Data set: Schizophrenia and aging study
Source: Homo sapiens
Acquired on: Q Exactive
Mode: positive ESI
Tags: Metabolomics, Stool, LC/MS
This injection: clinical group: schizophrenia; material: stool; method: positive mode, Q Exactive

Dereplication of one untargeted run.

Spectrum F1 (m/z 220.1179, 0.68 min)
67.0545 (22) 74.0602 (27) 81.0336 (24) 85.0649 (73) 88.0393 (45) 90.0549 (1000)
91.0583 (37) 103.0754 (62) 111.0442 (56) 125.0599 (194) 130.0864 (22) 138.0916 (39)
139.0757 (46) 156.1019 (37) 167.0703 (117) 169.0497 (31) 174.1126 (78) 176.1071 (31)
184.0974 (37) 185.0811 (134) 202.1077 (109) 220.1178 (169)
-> Ion C9H18NO5+, likely [M+H]+ of C9H17NO5; structure open. Confidence 0.99.
Structure candidates for C9H17NO5 [M+H]+, most likely first: 2-[(2,4-dihydroxy-3,3-dimethylbutanoyl)amino]propanoic acid, CC(NC(=O)C(O)C(C)(C)CO)C(=O)O (0.16); pantothenic acid, CC(C)(CO)C(O)C(=O)NCCC(=O)O (0.10); none of these (0.74)
Peaks: 85.0649: C5H9O+ (C4H9NO4 lost); 88.0393: C3H6NO2+ (C6H12O3 lost); 90.0549: C3H8NO2+ (C6H10O3 lost); 103.0754: C5H11O2+ (C4H7NO3 lost); 111.0442: C6H7O2+ (C3H11NO3 lost); 125.0599: C7H9O2+ (C2H9NO3 lost); 139.0757: C8H11O2+ (CH7NO3 lost); 167.0703: C9H11O3+ (2 H2O + NH3 lost); 174.1126: C8H16NO3+ (CH2O2 lost); 185.0811: C9H13O4+ (H2O + NH3 lost); 202.1077: C9H16NO4+ (H2O lost); 220.1178: C9H18NO5+ precursor

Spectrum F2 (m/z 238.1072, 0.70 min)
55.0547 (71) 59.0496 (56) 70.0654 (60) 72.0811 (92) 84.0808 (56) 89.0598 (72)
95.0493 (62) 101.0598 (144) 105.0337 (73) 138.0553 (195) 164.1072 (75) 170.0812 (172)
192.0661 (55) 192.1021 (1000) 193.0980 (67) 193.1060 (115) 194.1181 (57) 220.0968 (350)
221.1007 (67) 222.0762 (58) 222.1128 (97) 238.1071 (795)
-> Ion C12H16NO4+, likely [M+H]+ of C12H15NO4; structure open. Confidence 0.95.
Peaks: 55.0547: C4H7+ (C8H9NO4 lost); 59.0496: C3H7O+ (C9H9NO3 lost); 70.0654: C4H8N+ (C8H8O4 lost); 72.0811: C4H10N+ (C8H6O4 lost); 84.0808: C5H10N+ (C7H6O4 lost); 89.0598: C4H9O2+ (C8H7NO2 lost); 95.0493: C6H7O+ (C6H9NO3 lost); 101.0598: C5H9O2+ (C7H7NO2 lost); 105.0337: C7H5O+ (C5H11NO3 lost); 138.0553: C7H8NO2+ (C5H8O2 lost); 164.1072: C10H14NO+ (C2H2O3 lost); 170.0812: C8H12NO3+ (C4H4O lost); 192.0661: C10H10NO3+ (C2H6O lost); 192.1021: C11H14NO2+ (CH2O2 lost); 194.1181: C11H16NO2+ (CO2 lost); 220.0968: C12H14NO3+ (H2O lost); 222.0762: C11H12NO4+ (CH4 lost); 238.1071: C12H16NO4+ precursor

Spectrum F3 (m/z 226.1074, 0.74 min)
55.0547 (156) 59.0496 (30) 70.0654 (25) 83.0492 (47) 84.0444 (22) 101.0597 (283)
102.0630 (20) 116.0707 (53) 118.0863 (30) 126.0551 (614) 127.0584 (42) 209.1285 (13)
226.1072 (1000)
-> The ion is C11H16NO4+. Confidence 0.97.
Peaks: 55.0547: C4H7+ (C7H9NO4 lost); 59.0496: C3H7O+ (C8H9NO3 lost); 70.0654: C4H8N+ (C7H8O4 lost); 83.0492: C5H7O+ (C6H9NO3 lost); 101.0597: C5H9O2+ (C6H7NO2 lost); 116.0707: C5H10NO2+ (C6H6O2 lost); 118.0863: C5H12NO2+ (C6H4O2 lost); 126.0551: C6H8NO2+ (C5H8O2 lost); 226.1072: C11H16NO4+ precursor

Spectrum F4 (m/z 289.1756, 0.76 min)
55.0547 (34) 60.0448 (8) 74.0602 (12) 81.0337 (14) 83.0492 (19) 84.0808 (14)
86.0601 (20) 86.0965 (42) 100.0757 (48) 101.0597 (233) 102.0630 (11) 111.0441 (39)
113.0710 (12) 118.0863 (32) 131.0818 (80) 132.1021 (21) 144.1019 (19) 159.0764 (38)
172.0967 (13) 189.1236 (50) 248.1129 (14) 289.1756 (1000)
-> The ion is C13H25N2O5+. Confidence 1.00.
Peaks: 55.0547: C4H7+; 74.0602: C3H8NO+; 81.0337: C5H5O+; 83.0492: C5H7O+; 84.0808: C5H10N+; 86.0601: C4H8NO+; 86.0965: C5H12N+; 100.0757: C5H10NO+ (C8H15NO4 lost); 101.0597: C5H9O2+ (C8H16N2O3 lost); 111.0441: C6H7O2+ (C7H18N2O3 lost); 113.0710: C5H9N2O+ (C8H16O4 lost); 118.0863: C5H12NO2+ (C8H13NO3 lost); 131.0818: C5H11N2O2+ (C8H14O3 lost); 132.1021: C6H14NO2+ (C7H11NO3 lost); 144.1019: C7H14NO2+ (C6H11NO3 lost); 159.0764: C6H11N2O3+ (C7H14O2 lost); 172.0967: C8H14NO3+ (C5H11NO2 lost); 189.1236: C8H17N2O3+ (C5H8O2 lost); 289.1756: C13H25N2O5+ precursor

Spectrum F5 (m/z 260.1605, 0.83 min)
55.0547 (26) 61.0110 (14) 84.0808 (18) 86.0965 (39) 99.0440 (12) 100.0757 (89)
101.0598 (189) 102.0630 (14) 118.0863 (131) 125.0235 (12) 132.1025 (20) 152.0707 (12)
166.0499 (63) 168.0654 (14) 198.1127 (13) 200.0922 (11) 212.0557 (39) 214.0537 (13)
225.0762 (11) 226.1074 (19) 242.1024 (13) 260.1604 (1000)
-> The ion is C11H22N3O4+. Confidence 0.95.
Peaks: 55.0547: C4H7+; 84.0808: C5H10N+ (C6H12N2O4 lost); 86.0965: C5H12N+ (C6H10N2O4 lost); 99.0440: C5H7O2+ (C6H15N3O2 lost); 100.0757: C5H10NO+ (C6H12N2O3 lost); 101.0598: C5H9O2+ (C6H13N3O2 lost); 118.0863: C5H12NO2+ (C6H10N2O2 lost); 125.0235: C6H5O3+ (C5H17N3O lost); 132.1025: C6H14NO2+ (C5H8N2O2 lost); 152.0707: C8H10NO2+ (C3H12N2O2 lost); 168.0654: C8H10NO3+ (C3H12N2O lost); 198.1127: C10H16NO3+ (CH6N2O lost); 200.0922: C9H14NO4+ (C2H8N2 lost); 260.1604: C11H22N3O4+ precursor

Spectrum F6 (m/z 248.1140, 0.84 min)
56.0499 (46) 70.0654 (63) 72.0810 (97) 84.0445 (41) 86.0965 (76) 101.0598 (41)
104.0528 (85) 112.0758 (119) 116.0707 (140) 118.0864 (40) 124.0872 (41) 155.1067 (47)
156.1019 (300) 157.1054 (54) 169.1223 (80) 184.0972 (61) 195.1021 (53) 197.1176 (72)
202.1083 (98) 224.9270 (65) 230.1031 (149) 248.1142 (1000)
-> Level 4: C11H13N5O2 | [M+H]+.
Peaks: 56.0499: C3H6N+ (C8H8N4O2 lost); 70.0654: C4H8N+ (C7H6N4O2 lost); 72.0810: C4H10N+ (C7H4N4O2 lost); 84.0445: C4H6NO+ (C7H8N4O lost); 101.0598: C5H9O2+ (C6H5N5 lost); 112.0758: C6H10NO+ (C5H4N4O lost); 116.0707: C5H10NO2+ (C6H4N4 lost); 124.0872: C6H10N3+ (C5H4N2O2 lost); 202.1083: C10H12N5+ (CH2O2 lost); 230.1031: C11H12N5O+ (H2O lost); 248.1142: C11H14N5O2+ precursor

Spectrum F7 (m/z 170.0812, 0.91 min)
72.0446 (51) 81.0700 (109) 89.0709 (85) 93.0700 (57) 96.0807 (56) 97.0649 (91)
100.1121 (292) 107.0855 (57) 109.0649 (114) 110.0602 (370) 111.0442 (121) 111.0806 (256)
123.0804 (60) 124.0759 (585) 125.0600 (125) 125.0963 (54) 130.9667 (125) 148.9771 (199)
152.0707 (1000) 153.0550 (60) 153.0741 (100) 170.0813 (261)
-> The ion is C8H12NO3+. Confidence 0.99.
Peaks: 72.0446: C3H6NO+ (C5H6O2 lost); 81.0700: C6H9+ (C2H3NO3 lost); 93.0700: C7H9+ (CH3NO3 lost); 96.0807: C6H10N+ (C2H2O3 lost); 97.0649: C6H9O+ (C2H3NO2 lost); 109.0649: C7H9O+ (CH3NO2 lost); 110.0602: C6H8NO+ (C2H4O2 lost); 111.0442: C6H7O2+ (C2H5NO lost); 111.0806: C7H11O+ (CHNO2 lost); 124.0759: C7H10NO+ (CH2O2 lost); 125.0600: C7H9O2+ (CH3NO lost); 152.0707: C8H10NO2+ (H2O lost); 153.0550: C8H9O3+ (NH3 lost); 170.0813: C8H12NO3+ precursor

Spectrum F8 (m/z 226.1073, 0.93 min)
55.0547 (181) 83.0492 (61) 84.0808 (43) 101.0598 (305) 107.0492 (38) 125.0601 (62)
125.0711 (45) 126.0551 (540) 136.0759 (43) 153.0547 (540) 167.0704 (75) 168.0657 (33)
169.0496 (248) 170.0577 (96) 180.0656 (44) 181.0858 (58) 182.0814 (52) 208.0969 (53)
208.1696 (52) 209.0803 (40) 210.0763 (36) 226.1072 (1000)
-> Ion C11H16NO4+, likely [M+H]+ of C11H15NO4; structure open. Confidence 0.84.
Peaks: 55.0547: C4H7+ (C7H9NO4 lost); 83.0492: C5H7O+ (C6H9NO3 lost); 84.0808: C5H10N+ (C6H6O4 lost); 101.0598: C5H9O2+ (C6H7NO2 lost); 107.0492: C7H7O+ (C4H9NO3 lost); 125.0601: C7H9O2+ (C4H7NO2 lost); 126.0551: C6H8NO2+ (C5H8O2 lost); 136.0759: C8H10NO+ (C3H6O3 lost); 153.0547: C8H9O3+ (C3H7NO lost); 167.0704: C9H11O3+ (C2H5NO lost); 168.0657: C8H10NO3+ (C3H6O lost); 169.0496: C8H9O4+ (C3H7N lost); 170.0577: C8H10O4+•; 180.0656: C9H10NO3+ (C2H6O lost); 181.0858: C10H13O3+ (CH3NO lost); 182.0814: C9H12NO3+ (C2H4O lost); 208.0969: C11H14NO3+ (H2O lost); 209.0803: C11H13O4+ (NH3 lost); 210.0763: C10H12NO4+ (CH4 lost); 226.1072: C11H16NO4+ precursor
